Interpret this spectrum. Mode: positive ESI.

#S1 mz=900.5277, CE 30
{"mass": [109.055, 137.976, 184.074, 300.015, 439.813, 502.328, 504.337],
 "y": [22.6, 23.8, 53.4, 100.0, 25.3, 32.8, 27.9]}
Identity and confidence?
No confident match or formula. RT 11.4 min.

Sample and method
Sample origin: Caenorhabditis elegans
Mass spectrometer: Thermo Orbitrap ID-X Tribrid
Study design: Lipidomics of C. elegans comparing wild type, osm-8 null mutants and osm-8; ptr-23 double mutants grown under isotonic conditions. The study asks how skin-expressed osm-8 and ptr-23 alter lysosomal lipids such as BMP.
Run details: method: positive mode lipidomics, C18; time: day 1 adult; material: whole worms (day 1 adults); genotype: wild type; medium: NGM plates with OP50, 51 mM NaCl
Data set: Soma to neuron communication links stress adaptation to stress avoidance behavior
